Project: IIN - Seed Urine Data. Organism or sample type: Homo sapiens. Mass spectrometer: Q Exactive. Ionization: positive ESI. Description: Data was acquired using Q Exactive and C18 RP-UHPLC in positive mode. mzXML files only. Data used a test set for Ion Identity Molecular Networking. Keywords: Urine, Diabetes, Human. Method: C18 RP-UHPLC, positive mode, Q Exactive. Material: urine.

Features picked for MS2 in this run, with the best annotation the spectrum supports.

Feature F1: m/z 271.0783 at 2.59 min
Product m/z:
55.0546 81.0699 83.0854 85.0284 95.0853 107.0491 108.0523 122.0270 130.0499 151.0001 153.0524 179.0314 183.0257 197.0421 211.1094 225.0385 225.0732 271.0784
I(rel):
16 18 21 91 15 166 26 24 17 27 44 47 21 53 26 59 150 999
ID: Ion C10H16NaO7+, likely [M+Na]+ of C10H16O7; structure open. (p = 0.97).
Assigned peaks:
- m/z 55.0546 C4H7+
- m/z 81.0699 C6H9+
- m/z 83.0854 C6H11+
- m/z 85.0284 C4H5O2+
- m/z 95.0853 C7H11+
- m/z 107.0491 C7H7O+
- m/z 151.0001 C5H4NaO4+
- m/z 153.0524 C6H10NaO3+
- m/z 179.0314 C7H8NaO4+ (C3H8O3 lost)
- m/z 183.0257 C6H8NaO5+ (C4H8O2 lost)
- m/z 197.0421 C7H10NaO5+ (C3H6O2 lost)
- m/z 225.0732 C9H14NaO5+ (CH2O2 lost)
- m/z 271.0784 C10H16NaO7+ precursor
Candidates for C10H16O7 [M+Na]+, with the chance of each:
- CCOC(=O)CC(O)(CC(=O)OCC)C(=O)O: 0.26
- 5-ethoxy-3-ethoxycarbonyl-3-hydroxy-5-oxopentanoic acid, CCOC(=O)CC(O)(CC(=O)O)C(=O)OCC: 0.12
- not listed: 0.62

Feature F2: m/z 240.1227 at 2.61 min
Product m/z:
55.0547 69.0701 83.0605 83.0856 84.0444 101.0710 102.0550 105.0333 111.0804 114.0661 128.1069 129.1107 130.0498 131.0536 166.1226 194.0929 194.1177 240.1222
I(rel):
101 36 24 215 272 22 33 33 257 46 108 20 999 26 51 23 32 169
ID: Level 3: related to the [M+H]+ ion of a known compound, CCCCC=CC(=O)NC(CCC(N)=O)C(=O)O, with -H3N (-17.0265 Da). Ion formula C12H18NO4+. Reads as ammonia lost, in the source or from an ammonium adduct. Treat the relationship as a lead only.
Assigned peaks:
- m/z 55.0547 C4H7+
- m/z 69.0701 C5H9+
- m/z 83.0856 C6H11+
- m/z 84.0444 C4H6NO+
- m/z 102.0550 C4H8NO2+
- m/z 111.0804 C7H11O+
- m/z 128.1069 C7H14NO+
- m/z 130.0498 C5H8NO3+
- m/z 166.1226 C10H16NO+ (C2H2O3 lost)
- m/z 194.1177 C11H16NO2+ (CH2O2 lost)
- m/z 240.1222 C12H18NO4+ precursor

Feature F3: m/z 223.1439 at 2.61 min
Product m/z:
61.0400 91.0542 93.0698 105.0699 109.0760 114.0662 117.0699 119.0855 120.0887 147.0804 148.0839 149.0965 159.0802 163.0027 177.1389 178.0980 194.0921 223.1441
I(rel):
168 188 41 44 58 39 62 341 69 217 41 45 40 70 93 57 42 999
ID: The ion is C12H19N2O2+. (p = 1.00).
Assigned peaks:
- m/z 91.0542 C7H7+
- m/z 93.0698 C7H9+
- m/z 105.0699 C8H9+
- m/z 109.0760 C6H9N2+
- m/z 117.0699 C9H9+
- m/z 119.0855 C9H11+
- m/z 147.0804 C10H11O+ (C2H8N2O lost)
- m/z 149.0965 C10H13O+ (C2H6N2O lost)
- m/z 159.0802 C11H11O+ (CH8N2O lost)
- m/z 177.1389 C11H17N2+ (CH2O2 lost)
- m/z 178.0980 C11H14O2+•
- m/z 223.1441 C12H19N2O2+ precursor

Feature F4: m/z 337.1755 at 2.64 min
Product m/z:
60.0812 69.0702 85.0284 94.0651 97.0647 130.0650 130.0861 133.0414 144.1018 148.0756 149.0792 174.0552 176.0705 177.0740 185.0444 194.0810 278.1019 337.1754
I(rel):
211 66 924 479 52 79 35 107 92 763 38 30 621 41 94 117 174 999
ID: Ion C17H25N2O5+, likely [M+H]+ of C17H24N2O5; structure open. (p = 0.90).
Assigned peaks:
- m/z 60.0812 C3H10N+
- m/z 69.0702 C5H9+
- m/z 85.0284 C4H5O2+
- m/z 94.0651 C6H8N+
- m/z 97.0647 C6H9O+
- m/z 130.0650 C9H8N+
- m/z 144.1018 C7H14NO2+
- m/z 148.0756 C9H10NO+
- m/z 176.0705 C10H10NO2+
- m/z 185.0444 C8H9O5+
- m/z 194.0810 C10H12NO3+
- m/z 278.1019 C14H16NO5+ (C3H9N lost)
- m/z 337.1754 C17H25N2O5+ precursor
Candidates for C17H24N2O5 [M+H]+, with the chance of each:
- C[N+](C)(C)CC(CC(=O)[O-])OC(=O)CCC(=O)Nc1ccccc1 (in silico): 0.22
- not listed: 0.78

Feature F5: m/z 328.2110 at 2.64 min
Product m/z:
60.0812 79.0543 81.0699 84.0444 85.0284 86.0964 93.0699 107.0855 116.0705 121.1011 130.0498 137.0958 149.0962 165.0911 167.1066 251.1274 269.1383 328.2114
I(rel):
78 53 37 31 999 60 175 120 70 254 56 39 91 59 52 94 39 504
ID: Lipid: CAR 10:2;O (C17H29NO5, [M+H]+).
Assigned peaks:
- m/z 60.0812 C3H10N+
- m/z 79.0543 C6H7+
- m/z 85.0284 C4H5O2+
- m/z 86.0964 C5H12N+
- m/z 93.0699 C7H9+
- m/z 107.0855 C8H11+
- m/z 116.0705 C5H10NO2+
- m/z 121.1011 C9H13+
- m/z 130.0498 C5H8NO3+
- m/z 149.0962 C10H13O+
- m/z 165.0911 C10H13O2+
- m/z 167.1066 C10H15O2+
- m/z 251.1274 C14H19O4+ (C3H11NO lost)
- m/z 328.2114 C17H30NO5+ precursor

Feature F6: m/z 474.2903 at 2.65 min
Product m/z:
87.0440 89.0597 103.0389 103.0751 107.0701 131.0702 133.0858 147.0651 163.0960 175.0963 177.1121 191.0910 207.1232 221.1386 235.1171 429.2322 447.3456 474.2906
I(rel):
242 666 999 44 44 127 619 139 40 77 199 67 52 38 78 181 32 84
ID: Ion C20H44NO11+, likely [M+NH4]+ of C20H40O11; structure open. (p = 0.98).
Assigned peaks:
- m/z 87.0440 C4H7O2+
- m/z 89.0597 C4H9O2+
- m/z 103.0389 C4H7O3+
- m/z 103.0751 C5H11O2+
- m/z 107.0701 C4H11O3+
- m/z 131.0702 C6H11O3+
- m/z 133.0858 C6H13O3+
- m/z 147.0651 C6H11O4+
- m/z 175.0963 C8H15O4+
- m/z 177.1121 C8H17O4+
- m/z 191.0910 C8H15O5+
- m/z 207.1232 C9H19O5+
- m/z 235.1171 C10H19O6+
- m/z 429.2322 C18H37O11+ (C2H7N lost)
- m/z 474.2906 C20H44NO11+ precursor
Candidates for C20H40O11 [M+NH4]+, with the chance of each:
- CCOC(=O)COCCOCCOCCOCCOCCOCCOCCOCCO (in silico): 0.19
- not listed: 0.81

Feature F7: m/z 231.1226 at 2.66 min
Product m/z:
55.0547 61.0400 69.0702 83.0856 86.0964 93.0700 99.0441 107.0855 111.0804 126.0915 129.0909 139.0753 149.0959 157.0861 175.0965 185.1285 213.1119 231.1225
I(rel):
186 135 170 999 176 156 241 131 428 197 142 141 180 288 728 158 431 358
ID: C11H19O5+ fits the precursor and fragments; [M+H]+ of C11H18O5. Structure not assigned.
Assigned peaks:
- m/z 55.0547 C4H7+
- m/z 69.0702 C5H9+
- m/z 83.0856 C6H11+
- m/z 93.0700 C7H9+
- m/z 99.0441 C5H7O2+
- m/z 107.0855 C8H11+
- m/z 111.0804 C7H11O+
- m/z 129.0909 C7H13O2+
- m/z 139.0753 C8H11O2+ (C3H8O3 lost)
- m/z 149.0959 C10H13O+ (CH6O4 lost)
- m/z 157.0861 C8H13O3+ (C3H6O2 lost)
- m/z 175.0965 C8H15O4+ (C3H4O lost)
- m/z 213.1119 C11H17O4+ (H2O lost)
- m/z 231.1225 C11H19O5+ precursor

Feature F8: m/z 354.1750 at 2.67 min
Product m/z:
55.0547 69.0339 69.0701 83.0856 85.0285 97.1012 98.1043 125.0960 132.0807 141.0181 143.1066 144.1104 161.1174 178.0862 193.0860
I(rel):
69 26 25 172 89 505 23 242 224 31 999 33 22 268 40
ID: The ion is C14H28NO9+. (p = 0.99).
Assigned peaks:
- m/z 55.0547 C4H7+
- m/z 83.0856 C6H11+
- m/z 85.0285 C4H5O2+
- m/z 97.1012 C7H13+
- m/z 125.0960 C8H13O+
- m/z 143.1066 C8H15O2+
- m/z 178.0862 C10H12NO2+
- m/z 193.0860 C11H13O3+

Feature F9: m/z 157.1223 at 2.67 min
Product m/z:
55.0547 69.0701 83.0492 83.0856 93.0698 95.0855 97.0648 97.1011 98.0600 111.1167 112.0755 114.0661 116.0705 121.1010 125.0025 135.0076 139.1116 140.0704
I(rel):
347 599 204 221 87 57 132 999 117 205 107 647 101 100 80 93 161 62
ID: Ion C9H17O2+, likely [M+H]+ of C9H16O2; structure open. (p = 0.96).
Assigned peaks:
- m/z 55.0547 C4H7+
- m/z 69.0701 C5H9+ (C4H8O2 lost)
- m/z 83.0492 C5H7O+ (C4H10O lost)
- m/z 83.0856 C6H11+ (C3H6O2 lost)
- m/z 93.0698 C7H9+ (C2H8O2 lost)
- m/z 95.0855 C7H11+ (C2H6O2 lost)
- m/z 97.0648 C6H9O+ (C3H8O lost)
- m/z 97.1011 C7H13+ (C2H4O2 lost)
- m/z 111.1167 C8H15+ (CH2O2 lost)
- m/z 121.1010 C9H13+ (2 H2O lost)
- m/z 139.1116 C9H15O+ (H2O lost)

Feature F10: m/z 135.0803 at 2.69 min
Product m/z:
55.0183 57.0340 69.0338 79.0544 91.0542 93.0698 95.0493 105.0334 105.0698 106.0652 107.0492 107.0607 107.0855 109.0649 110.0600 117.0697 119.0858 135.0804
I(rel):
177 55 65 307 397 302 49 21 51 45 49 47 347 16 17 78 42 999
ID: The ion is C9H11O+. (p = 1.00).
Assigned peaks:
- m/z 55.0183 C3H3O+ (C6H8 lost)
- m/z 57.0340 C3H5O+ (C6H6 lost)
- m/z 69.0338 C4H5O+ (C5H6 lost)
- m/z 79.0544 C6H7+ (C3H4O lost)
- m/z 91.0542 C7H7+ (C2H4O lost)
- m/z 93.0698 C7H9+ (C2H2O lost)
- m/z 95.0493 C6H7O+ (C3H4 lost)
- m/z 105.0334 C7H5O+ (C2H6 lost)
- m/z 105.0698 C8H9+ (CH2O lost)
- m/z 107.0492 C7H7O+ (C2H4 lost)
- m/z 107.0855 C8H11+ (CO lost)
- m/z 117.0697 C9H9+ (H2O lost)
- m/z 135.0804 C9H11O+ precursor

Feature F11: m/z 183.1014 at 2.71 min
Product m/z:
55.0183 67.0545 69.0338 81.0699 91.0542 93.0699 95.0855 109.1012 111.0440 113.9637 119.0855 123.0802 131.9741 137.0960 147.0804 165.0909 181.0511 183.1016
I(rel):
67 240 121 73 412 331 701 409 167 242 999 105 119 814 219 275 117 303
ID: The ion is C10H15O3+. (p = 1.00).
Assigned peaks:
- m/z 55.0183 C3H3O+
- m/z 67.0545 C5H7+
- m/z 69.0338 C4H5O+
- m/z 81.0699 C6H9+
- m/z 91.0542 C7H7+ (C3H8O3 lost)
- m/z 93.0699 C7H9+ (C3H6O3 lost)
- m/z 95.0855 C7H11+ (C3H4O3 lost)
- m/z 109.1012 C8H13+ (C2H2O3 lost)
- m/z 111.0440 C6H7O2+ (C4H8O lost)
- m/z 119.0855 C9H11+ (CH2O2 + H2O lost)
- m/z 123.0802 C8H11O+ (C2H4O2 lost)
- m/z 137.0960 C9H13O+ (CH2O2 lost)
- m/z 147.0804 C10H11O+ (2 H2O lost)
- m/z 165.0909 C10H13O2+ (H2O lost)
- m/z 183.1016 C10H15O3+ precursor

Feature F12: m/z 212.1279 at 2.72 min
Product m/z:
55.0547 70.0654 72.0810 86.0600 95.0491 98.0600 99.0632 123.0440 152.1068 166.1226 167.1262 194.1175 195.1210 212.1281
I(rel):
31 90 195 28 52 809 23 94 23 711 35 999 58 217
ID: Ion C11H18NO3+, likely [M+H]+ of C11H17NO3; structure open. (p = 0.97).
Assigned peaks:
- m/z 70.0654 C4H8N+
- m/z 72.0810 C4H10N+
- m/z 95.0491 C6H7O+
- m/z 98.0600 C5H8NO+
- m/z 123.0440 C7H7O2+ (C4H11NO lost)
- m/z 166.1226 C10H16NO+ (CH2O2 lost)
- m/z 194.1175 C11H16NO2+ (H2O lost)
- m/z 212.1281 C11H18NO3+ precursor
